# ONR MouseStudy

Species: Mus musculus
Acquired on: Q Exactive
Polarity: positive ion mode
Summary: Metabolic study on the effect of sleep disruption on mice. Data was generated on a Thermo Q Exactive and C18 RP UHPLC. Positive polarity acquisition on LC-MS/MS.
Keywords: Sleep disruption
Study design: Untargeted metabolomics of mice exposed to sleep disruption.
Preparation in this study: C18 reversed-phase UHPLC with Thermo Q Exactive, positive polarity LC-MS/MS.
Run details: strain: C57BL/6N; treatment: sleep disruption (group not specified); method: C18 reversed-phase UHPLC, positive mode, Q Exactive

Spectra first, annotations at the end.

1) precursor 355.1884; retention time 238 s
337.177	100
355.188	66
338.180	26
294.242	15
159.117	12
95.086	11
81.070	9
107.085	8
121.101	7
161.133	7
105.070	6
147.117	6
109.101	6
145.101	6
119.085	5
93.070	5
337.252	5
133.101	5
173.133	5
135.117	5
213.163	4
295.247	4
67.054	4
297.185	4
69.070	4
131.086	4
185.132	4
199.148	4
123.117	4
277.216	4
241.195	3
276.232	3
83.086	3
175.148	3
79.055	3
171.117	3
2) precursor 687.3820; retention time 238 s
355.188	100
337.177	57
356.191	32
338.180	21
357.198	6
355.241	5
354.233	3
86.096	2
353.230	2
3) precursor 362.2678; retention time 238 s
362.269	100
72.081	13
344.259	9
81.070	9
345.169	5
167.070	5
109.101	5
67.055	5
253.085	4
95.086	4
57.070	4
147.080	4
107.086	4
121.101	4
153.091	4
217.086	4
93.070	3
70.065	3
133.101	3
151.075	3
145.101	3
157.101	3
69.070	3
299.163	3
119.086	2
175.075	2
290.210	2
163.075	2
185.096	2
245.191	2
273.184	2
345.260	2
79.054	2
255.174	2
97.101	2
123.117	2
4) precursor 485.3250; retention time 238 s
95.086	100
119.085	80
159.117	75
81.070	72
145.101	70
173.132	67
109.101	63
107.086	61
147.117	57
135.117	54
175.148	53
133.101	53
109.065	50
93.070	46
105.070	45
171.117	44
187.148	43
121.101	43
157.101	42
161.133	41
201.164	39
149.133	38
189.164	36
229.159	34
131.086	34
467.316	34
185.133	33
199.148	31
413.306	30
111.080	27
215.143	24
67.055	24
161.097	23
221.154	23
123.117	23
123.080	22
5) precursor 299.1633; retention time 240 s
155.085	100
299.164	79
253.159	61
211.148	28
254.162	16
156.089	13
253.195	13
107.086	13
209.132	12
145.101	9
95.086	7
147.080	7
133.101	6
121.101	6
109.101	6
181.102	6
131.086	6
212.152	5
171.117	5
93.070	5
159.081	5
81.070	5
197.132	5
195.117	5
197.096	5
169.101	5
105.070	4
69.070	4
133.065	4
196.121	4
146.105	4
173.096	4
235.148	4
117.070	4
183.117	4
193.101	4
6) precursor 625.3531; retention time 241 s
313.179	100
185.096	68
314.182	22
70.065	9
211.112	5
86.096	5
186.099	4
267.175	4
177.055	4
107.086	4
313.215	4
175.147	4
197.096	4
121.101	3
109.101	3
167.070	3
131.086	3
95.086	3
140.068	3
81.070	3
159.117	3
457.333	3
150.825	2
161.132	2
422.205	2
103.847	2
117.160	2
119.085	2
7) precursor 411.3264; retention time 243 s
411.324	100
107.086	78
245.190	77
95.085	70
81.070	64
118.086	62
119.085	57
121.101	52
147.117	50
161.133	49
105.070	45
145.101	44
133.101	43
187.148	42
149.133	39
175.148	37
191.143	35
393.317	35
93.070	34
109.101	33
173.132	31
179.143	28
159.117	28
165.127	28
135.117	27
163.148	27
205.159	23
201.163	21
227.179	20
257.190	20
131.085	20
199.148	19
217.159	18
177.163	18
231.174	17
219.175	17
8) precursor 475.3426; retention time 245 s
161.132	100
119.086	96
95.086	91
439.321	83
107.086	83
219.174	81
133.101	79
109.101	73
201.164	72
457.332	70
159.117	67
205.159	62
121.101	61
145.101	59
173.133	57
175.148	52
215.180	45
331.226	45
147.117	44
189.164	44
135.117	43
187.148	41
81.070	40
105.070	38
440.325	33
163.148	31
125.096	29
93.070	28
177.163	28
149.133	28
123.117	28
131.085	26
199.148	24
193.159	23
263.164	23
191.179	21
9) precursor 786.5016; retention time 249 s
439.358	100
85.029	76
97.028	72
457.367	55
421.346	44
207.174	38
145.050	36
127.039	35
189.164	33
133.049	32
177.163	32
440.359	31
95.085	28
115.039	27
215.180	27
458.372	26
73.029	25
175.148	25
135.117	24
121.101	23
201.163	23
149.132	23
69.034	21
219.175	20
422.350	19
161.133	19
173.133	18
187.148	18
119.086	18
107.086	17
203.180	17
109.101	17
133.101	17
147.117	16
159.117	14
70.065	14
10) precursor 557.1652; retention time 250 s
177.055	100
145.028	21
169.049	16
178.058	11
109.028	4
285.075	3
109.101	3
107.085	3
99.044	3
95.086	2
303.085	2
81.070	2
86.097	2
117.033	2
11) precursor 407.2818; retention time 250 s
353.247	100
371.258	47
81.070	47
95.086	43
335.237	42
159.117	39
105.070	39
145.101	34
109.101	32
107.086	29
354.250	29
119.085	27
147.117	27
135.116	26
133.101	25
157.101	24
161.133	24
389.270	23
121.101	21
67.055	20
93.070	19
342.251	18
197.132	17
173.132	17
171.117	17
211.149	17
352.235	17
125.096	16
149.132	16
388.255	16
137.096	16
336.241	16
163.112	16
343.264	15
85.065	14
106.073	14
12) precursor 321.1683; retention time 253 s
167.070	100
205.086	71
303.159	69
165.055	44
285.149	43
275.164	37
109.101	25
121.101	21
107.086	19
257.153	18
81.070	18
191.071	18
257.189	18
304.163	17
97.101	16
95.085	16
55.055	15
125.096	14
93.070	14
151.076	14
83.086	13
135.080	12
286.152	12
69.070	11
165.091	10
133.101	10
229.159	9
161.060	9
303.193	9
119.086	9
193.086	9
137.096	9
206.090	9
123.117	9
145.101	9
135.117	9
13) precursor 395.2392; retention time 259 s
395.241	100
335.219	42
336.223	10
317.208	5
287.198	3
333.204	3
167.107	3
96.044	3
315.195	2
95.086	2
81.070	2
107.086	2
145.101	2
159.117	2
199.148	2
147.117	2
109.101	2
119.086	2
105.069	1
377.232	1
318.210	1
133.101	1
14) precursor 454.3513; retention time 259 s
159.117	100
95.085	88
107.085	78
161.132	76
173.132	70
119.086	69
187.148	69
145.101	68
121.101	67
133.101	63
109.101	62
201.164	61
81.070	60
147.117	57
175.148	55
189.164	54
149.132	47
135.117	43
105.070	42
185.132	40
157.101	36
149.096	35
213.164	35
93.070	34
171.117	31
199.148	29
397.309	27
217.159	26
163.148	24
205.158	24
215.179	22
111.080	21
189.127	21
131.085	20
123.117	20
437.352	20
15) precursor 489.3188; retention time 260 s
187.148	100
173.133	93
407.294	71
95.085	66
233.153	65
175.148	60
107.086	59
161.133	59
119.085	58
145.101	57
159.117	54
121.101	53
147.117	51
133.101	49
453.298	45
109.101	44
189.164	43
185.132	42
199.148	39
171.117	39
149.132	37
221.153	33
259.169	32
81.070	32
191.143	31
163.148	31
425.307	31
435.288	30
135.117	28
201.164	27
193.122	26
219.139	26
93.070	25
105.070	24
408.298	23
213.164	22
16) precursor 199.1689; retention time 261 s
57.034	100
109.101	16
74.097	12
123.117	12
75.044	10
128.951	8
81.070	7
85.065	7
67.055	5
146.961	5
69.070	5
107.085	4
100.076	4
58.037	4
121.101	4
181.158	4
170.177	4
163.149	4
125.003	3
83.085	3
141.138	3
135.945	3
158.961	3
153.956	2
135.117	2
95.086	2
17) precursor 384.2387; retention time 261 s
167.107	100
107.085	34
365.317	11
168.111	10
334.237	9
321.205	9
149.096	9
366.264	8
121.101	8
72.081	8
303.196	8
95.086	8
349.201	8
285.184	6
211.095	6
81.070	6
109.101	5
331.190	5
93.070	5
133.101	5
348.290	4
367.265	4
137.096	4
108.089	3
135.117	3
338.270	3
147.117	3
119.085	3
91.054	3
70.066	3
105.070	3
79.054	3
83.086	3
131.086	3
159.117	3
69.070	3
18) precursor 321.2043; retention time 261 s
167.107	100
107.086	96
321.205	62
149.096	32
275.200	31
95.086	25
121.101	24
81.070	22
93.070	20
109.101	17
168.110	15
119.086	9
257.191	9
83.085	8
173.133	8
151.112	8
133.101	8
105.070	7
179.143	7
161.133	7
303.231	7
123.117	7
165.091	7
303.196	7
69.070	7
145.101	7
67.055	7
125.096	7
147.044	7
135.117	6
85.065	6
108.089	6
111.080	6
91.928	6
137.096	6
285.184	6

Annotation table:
1 (355.1884): Ion C20H28NaO4+, likely [M+Na]+ of C20H28O4; structure open.
Annotated peaks: m/z 355.188 precursor; m/z 337.177 C20H26NaO3+; m/z 213.163 C16H21+; m/z 173.133 C13H17+; m/z 161.133 C12H17+; m/z 159.117 C12H15+; m/z 147.117 C11H15+; m/z 145.101 C11H13+; m/z 135.117 C10H15+; m/z 133.101 C10H13+; m/z 121.101 C9H13+; m/z 119.085 C9H11+; m/z 109.101 C8H13+; m/z 107.085 C8H11+; m/z 105.070 C8H9+; m/z 95.086 C7H11+; m/z 93.070 C7H9+; m/z 81.070 C6H9+; m/z 67.054 C5H7+
2 (687.3820): Ion formula C40H56NaO8+; adduct and structure open.
Annotated peaks: m/z 355.188 C20H28NaO4+; m/z 337.177 C20H26NaO3+
3 (362.2678): Ion formula C22H36NO3+; adduct and structure open.
Annotated peaks: m/z 362.269 precursor; m/z 344.259 C22H34NO2+; m/z 290.210 C18H28NO2+; m/z 273.184 C18H25O2+; m/z 245.191 C17H25O+; m/z 185.096 C13H13O+; m/z 175.075 C11H11O2+; m/z 167.070 C9H11O3+; m/z 163.075 C10H11O2+; m/z 157.101 C12H13+; m/z 153.091 C9H13O2+; m/z 151.075 C9H11O2+; m/z 147.080 C10H11O+; m/z 145.101 C11H13+; m/z 133.101 C10H13+; m/z 123.117 C9H15+; m/z 121.101 C9H13+; m/z 119.086 C9H11+; m/z 109.101 C8H13+; m/z 107.086 C8H11+; m/z 97.101 C7H13+; m/z 95.086 C7H11+; m/z 93.070 C7H9+; m/z 81.070 C6H9+; m/z 79.054 C6H7+; m/z 72.081 C4H10N+; m/z 70.065 C4H8N+; m/z 69.070 C5H9+; m/z 67.055 C5H7+; m/z 57.070 C4H9+
4 (485.3250): Level 4: C30H45O5+.
Annotated peaks: m/z 467.316 C30H43O4+; m/z 413.306 C27H41O3+; m/z 229.159 C16H21O+; m/z 221.154 C14H21O2+; m/z 215.143 C15H19O+; m/z 201.164 C15H21+; m/z 199.148 C15H19+; m/z 189.164 C14H21+; m/z 187.148 C14H19+; m/z 185.133 C14H17+; m/z 175.148 C13H19+; m/z 173.132 C13H17+; m/z 171.117 C13H15+; m/z 161.133 C12H17+; m/z 161.097 C11H13O+; m/z 159.117 C12H15+; m/z 157.101 C12H13+; m/z 149.133 C11H17+; m/z 147.117 C11H15+; m/z 145.101 C11H13+; m/z 135.117 C10H15+; m/z 133.101 C10H13+; m/z 131.086 C10H11+; m/z 123.117 C9H15+; m/z 123.080 C8H11O+; m/z 121.101 C9H13+; m/z 119.085 C9H11+; m/z 111.080 C7H11O+; m/z 109.101 C8H13+; m/z 109.065 C7H9O+; m/z 107.086 C8H11+; m/z 105.070 C8H9+; m/z 95.086 C7H11+; m/z 93.070 C7H9+; m/z 81.070 C6H9+; m/z 67.055 C5H7+
5 (299.1633): Ion formula C19H23O3+; adduct and structure open.
Chance of each structure for C19H22O3 [M+H]+: CC(=O)c1ccc2c(c1)C1C(=O)OCC3(C)CCCC2(C)C13, p=7%; CC(C)c1ccc2c(c1)C(=O)CC1C3(C)CCCC21OC3=O, p=4%; none of these, p=89%
Annotated peaks: m/z 299.164 precursor; m/z 253.159 C18H21O+; m/z 211.148 C16H19+; m/z 209.132 C16H17+; m/z 197.132 C15H17+; m/z 197.096 C14H13O+; m/z 195.117 C15H15+; m/z 181.102 C14H13+; m/z 171.117 C13H15+; m/z 169.101 C13H13+; m/z 159.081 C11H11O+; m/z 155.085 C12H11+; m/z 147.080 C10H11O+; m/z 145.101 C11H13+; m/z 133.101 C10H13+; m/z 133.065 C9H9O+; m/z 131.086 C10H11+; m/z 121.101 C9H13+; m/z 109.101 C8H13+; m/z 107.086 C8H11+; m/z 105.070 C8H9+; m/z 95.086 C7H11+; m/z 93.070 C7H9+; m/z 81.070 C6H9+; m/z 69.070 C5H9+
6 (625.3531): Ion formula C40H49O6+; adduct and structure open.
Annotated peaks: m/z 313.179 C20H25O3+; m/z 267.175 C19H23O+; m/z 211.112 C15H15O+; m/z 185.096 C13H13O+; m/z 177.055 C10H9O3+
7 (411.3264): Ion formula C28H43O2+; adduct and structure open.
Annotated peaks: m/z 411.324 precursor; m/z 393.317 C28H41O+; m/z 257.190 C18H25O+; m/z 245.190 C17H25O+; m/z 231.174 C16H23O+; m/z 227.179 C17H23+; m/z 219.175 C15H23O+; m/z 217.159 C15H21O+; m/z 205.159 C14H21O+; m/z 201.163 C15H21+; m/z 199.148 C15H19+; m/z 191.143 C13H19O+; m/z 187.148 C14H19+; m/z 179.143 C12H19O+; m/z 177.163 C13H21+; m/z 175.148 C13H19+; m/z 173.132 C13H17+; m/z 165.127 C11H17O+; m/z 163.148 C12H19+; m/z 161.133 C12H17+; m/z 159.117 C12H15+; m/z 149.133 C11H17+; m/z 147.117 C11H15+; m/z 145.101 C11H13+; m/z 135.117 C10H15+; m/z 133.101 C10H13+; m/z 131.085 C10H11+; m/z 121.101 C9H13+; m/z 119.085 C9H11+; m/z 109.101 C8H13+; m/z 107.086 C8H11+; m/z 105.070 C8H9+; m/z 95.085 C7H11+; m/z 93.070 C7H9+; m/z 81.070 C6H9+
8 (475.3426): Ion formula C29H47O5+; adduct and structure open.
Annotated peaks: m/z 457.332 C29H45O4+; m/z 439.321 C29H43O3+; m/z 331.226 C21H31O3+; m/z 263.164 C16H23O3+; m/z 219.174 C15H23O+; m/z 215.180 C16H23+; m/z 205.159 C14H21O+; m/z 201.164 C15H21+; m/z 199.148 C15H19+; m/z 193.159 C13H21O+; m/z 191.179 C14H23+; m/z 189.164 C14H21+; m/z 187.148 C14H19+; m/z 177.163 C13H21+; m/z 175.148 C13H19+; m/z 173.133 C13H17+; m/z 163.148 C12H19+; m/z 161.132 C12H17+; m/z 159.117 C12H15+; m/z 149.133 C11H17+; m/z 147.117 C11H15+; m/z 145.101 C11H13+; m/z 135.117 C10H15+; m/z 133.101 C10H13+; m/z 131.085 C10H11+; m/z 125.096 C8H13O+; m/z 123.117 C9H15+; m/z 121.101 C9H13+; m/z 119.086 C9H11+; m/z 109.101 C8H13+; m/z 107.086 C8H11+; m/z 105.070 C8H9+; m/z 95.086 C7H11+; m/z 93.070 C7H9+; m/z 81.070 C6H9+
9 (786.5016): Ion C41H72NO13+, likely [M+NH4]+ of C41H68O13; structure open.
Annotated peaks: m/z 457.367 C30H49O3+; m/z 439.358 C30H47O2+; m/z 421.346 C30H45O+; m/z 219.175 C15H23O+; m/z 215.180 C16H23+; m/z 207.174 C14H23O+; m/z 203.180 C15H23+; m/z 201.163 C15H21+; m/z 189.164 C14H21+; m/z 187.148 C14H19+; m/z 177.163 C13H21+; m/z 175.148 C13H19+; m/z 173.133 C13H17+; m/z 161.133 C12H17+; m/z 159.117 C12H15+; m/z 149.132 C11H17+; m/z 147.117 C11H15+; m/z 145.050 C6H9O4+; m/z 135.117 C10H15+; m/z 133.101 C10H13+; m/z 133.049 C5H9O4+; m/z 127.039 C6H7O3+; m/z 121.101 C9H13+; m/z 119.086 C9H11+; m/z 115.039 C5H7O3+; m/z 109.101 C8H13+; m/z 107.086 C8H11+; m/z 97.028 C5H5O2+; m/z 95.085 C7H11+; m/z 85.029 C4H5O2+; m/z 73.029 C3H5O2+; m/z 69.034 C4H5O+
10 (557.1652): Ion formula C28H29O12+; adduct and structure open.
Annotated peaks: m/z 177.055 C10H9O3+; m/z 169.049 C8H9O4+; m/z 145.028 C9H5O2+; m/z 109.028 C6H5O2+
11 (407.2818): Ion C24H39O5+, likely [M+H]+ of C24H38O5; structure open.
Chance of each structure for C24H38O5 [M+H]+: CC(CCC(=O)O)C1CCC2C3C(=O)C(O)C4CC(O)CCC4(C)C3CCC12C, p=14%; 3alpha,12beta-Dihydroxy-11-oxo-5beta-cholan-24-oic Acid, CC(CCC(=O)O)C1CCC2C3CCC4CC(O)CCC4(C)C3C(=O)C(O)C12C, p=6%; 7-Ketodeoxycholic acid, CC(CCC(=O)O)C1CCC2C3C(=O)CC4CC(O)CCC4(C)C3CC(O)C12C, p=4%; CC(CCC(=O)O)C1CCC2C3CCC4CC(O)CCC4(C)C3CC(=O)OC12C, p=4%; none of these, p=72%
Annotated peaks: m/z 389.270 C24H37O4+; m/z 371.258 C24H35O3+; m/z 353.247 C24H33O2+; m/z 343.264 C23H35O2+; m/z 335.237 C24H31O+; m/z 211.149 C16H19+; m/z 197.132 C15H17+; m/z 173.132 C13H17+; m/z 171.117 C13H15+; m/z 163.112 C11H15O+; m/z 161.133 C12H17+; m/z 159.117 C12H15+; m/z 157.101 C12H13+; m/z 149.132 C11H17+; m/z 147.117 C11H15+; m/z 145.101 C11H13+; m/z 137.096 C9H13O+; m/z 135.116 C10H15+; m/z 133.101 C10H13+; m/z 125.096 C8H13O+; m/z 121.101 C9H13+; m/z 119.085 C9H11+; m/z 109.101 C8H13+; m/z 107.086 C8H11+; m/z 105.070 C8H9+; m/z 95.086 C7H11+; m/z 93.070 C7H9+; m/z 85.065 C5H9O+; m/z 81.070 C6H9+; m/z 67.055 C5H7+
12 (321.1683): Ion formula C18H25O5+; adduct and structure open.
Annotated peaks: m/z 303.159 C18H23O4+; m/z 285.149 C18H21O3+; m/z 275.164 C17H23O3+; m/z 257.153 C17H21O2+; m/z 229.159 C16H21O+; m/z 205.086 C12H13O3+; m/z 193.086 C11H13O3+; m/z 191.071 C11H11O3+; m/z 167.070 C9H11O3+; m/z 165.091 C10H13O2+; m/z 165.055 C9H9O3+; m/z 161.060 C10H9O2+; m/z 151.076 C9H11O2+; m/z 145.101 C11H13+; m/z 137.096 C9H13O+; m/z 135.117 C10H15+; m/z 135.080 C9H11O+; m/z 133.101 C10H13+; m/z 125.096 C8H13O+; m/z 123.117 C9H15+; m/z 121.101 C9H13+; m/z 119.086 C9H11+; m/z 109.101 C8H13+; m/z 107.086 C8H11+; m/z 97.101 C7H13+; m/z 95.085 C7H11+; m/z 93.070 C7H9+; m/z 83.086 C6H11+; m/z 81.070 C6H9+; m/z 69.070 C5H9+; m/z 55.055 C4H7+
13 (395.2392): Ion C20H36NaO6+, likely [M+Na]+ of C20H36O6; structure open.
Annotated peaks: m/z 395.241 precursor; m/z 335.219 C18H32NaO4+; m/z 333.204 C18H30NaO4+; m/z 317.208 C18H30NaO3+; m/z 287.198 C17H28NaO2+; m/z 199.148 C15H19+; m/z 167.107 C10H15O2+; m/z 159.117 C12H15+; m/z 147.117 C11H15+; m/z 145.101 C11H13+; m/z 109.101 C8H13+; m/z 107.086 C8H11+; m/z 95.086 C7H11+; m/z 81.070 C6H9+
14 (454.3513): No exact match. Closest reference: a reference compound, CCC1C(O)C2C(CC(O)C3(C)C(C(C)CC(C)C(=O)O)CCC23)C2(C)CCC(O)CC12 ([M+NH4]+ 468.3684), shifted by -14.0157 (-CH2). So [M+NH4]+ of C26H44O5. Treat the relationship as a lead only.
Annotated peaks: m/z 213.164 C16H21+; m/z 201.164 C15H21+; m/z 199.148 C15H19+; m/z 189.164 C14H21+; m/z 187.148 C14H19+; m/z 185.132 C14H17+; m/z 175.148 C13H19+; m/z 173.132 C13H17+; m/z 171.117 C13H15+; m/z 163.148 C12H19+; m/z 161.132 C12H17+; m/z 159.117 C12H15+; m/z 157.101 C12H13+; m/z 149.132 C11H17+; m/z 147.117 C11H15+; m/z 145.101 C11H13+; m/z 135.117 C10H15+; m/z 133.101 C10H13+; m/z 131.085 C10H11+; m/z 123.117 C9H15+; m/z 121.101 C9H13+; m/z 119.086 C9H11+; m/z 109.101 C8H13+; m/z 107.085 C8H11+; m/z 105.070 C8H9+; m/z 95.085 C7H11+; m/z 93.070 C7H9+; m/z 81.070 C6H9+
15 (489.3188): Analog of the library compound (CC1CCC2(C(=O)O)CCC3(C)C(=CCC4C5(C)C(O)C(O)C(O)C(C)(C)C5CCC43C)C2C1(C)O); mass difference -16.0313, -CH4. That gives C29H44O6 ([M+H]+). The scaffold is a hypothesis.
Annotated peaks: m/z 453.298 C29H41O4+; m/z 435.288 C29H39O3+; m/z 425.307 C28H41O3+; m/z 407.294 C28H39O2+; m/z 213.164 C16H21+; m/z 201.164 C15H21+; m/z 199.148 C15H19+; m/z 191.143 C13H19O+; m/z 189.164 C14H21+; m/z 187.148 C14H19+; m/z 185.132 C14H17+; m/z 175.148 C13H19+; m/z 173.133 C13H17+; m/z 171.117 C13H15+; m/z 163.148 C12H19+; m/z 161.133 C12H17+; m/z 159.117 C12H15+; m/z 149.132 C11H17+; m/z 147.117 C11H15+; m/z 145.101 C11H13+; m/z 135.117 C10H15+; m/z 133.101 C10H13+; m/z 121.101 C9H13+; m/z 119.085 C9H11+; m/z 107.086 C8H11+; m/z 105.070 C8H9+; m/z 95.085 C7H11+; m/z 93.070 C7H9+
16 (199.1689): Ion formula C12H23O2+; adduct and structure open.
Annotated peaks: m/z 123.117 C9H15+; m/z 109.101 C8H13+; m/z 107.085 C8H11+; m/z 85.065 C5H9O+; m/z 81.070 C6H9+; m/z 75.044 C3H7O2+; m/z 69.070 C5H9+; m/z 67.055 C5H7+; m/z 57.034 C3H5O+
17 (384.2387): Ion formula C20H34NO6+; adduct and structure open.
Annotated peaks: m/z 349.201 C20H29O5+; m/z 331.190 C20H27O4+; m/z 321.205 C19H29O4+; m/z 303.196 C19H27O3+; m/z 285.184 C19H25O2+; m/z 167.107 C10H15O2+; m/z 149.096 C10H13O+; m/z 133.101 C10H13+; m/z 121.101 C9H13+; m/z 109.101 C8H13+; m/z 107.085 C8H11+; m/z 95.086 C7H11+; m/z 93.070 C7H9+; m/z 81.070 C6H9+
18 (321.2043): Ion formula C19H29O4+; adduct and structure open.
Chance of each structure for C19H28O4 [M+H]+: CC1(C(=O)O)CCCC2(C)C3CCC4(O)CC3(CCC12)CC4=O, p=15%; none of these, p=85%
Annotated peaks: m/z 321.205 precursor; m/z 303.196 C19H27O3+; m/z 285.184 C19H25O2+; m/z 275.200 C18H27O2+; m/z 257.191 C18H25O+; m/z 179.143 C12H19O+; m/z 173.133 C13H17+; m/z 167.107 C10H15O2+; m/z 165.091 C10H13O2+; m/z 161.133 C12H17+; m/z 151.112 C10H15O+; m/z 149.096 C10H13O+; m/z 147.044 C9H7O2+; m/z 145.101 C11H13+; m/z 137.096 C9H13O+; m/z 135.117 C10H15+; m/z 133.101 C10H13+; m/z 125.096 C8H13O+; m/z 123.117 C9H15+; m/z 121.101 C9H13+; m/z 119.086 C9H11+; m/z 111.080 C7H11O+; m/z 109.101 C8H13+; m/z 107.086 C8H11+; m/z 105.070 C8H9+; m/z 95.086 C7H11+; m/z 93.070 C7H9+; m/z 85.065 C5H9O+; m/z 83.085 C6H11+; m/z 81.070 C6H9+; m/z 69.070 C5H9+; m/z 67.055 C5H7+
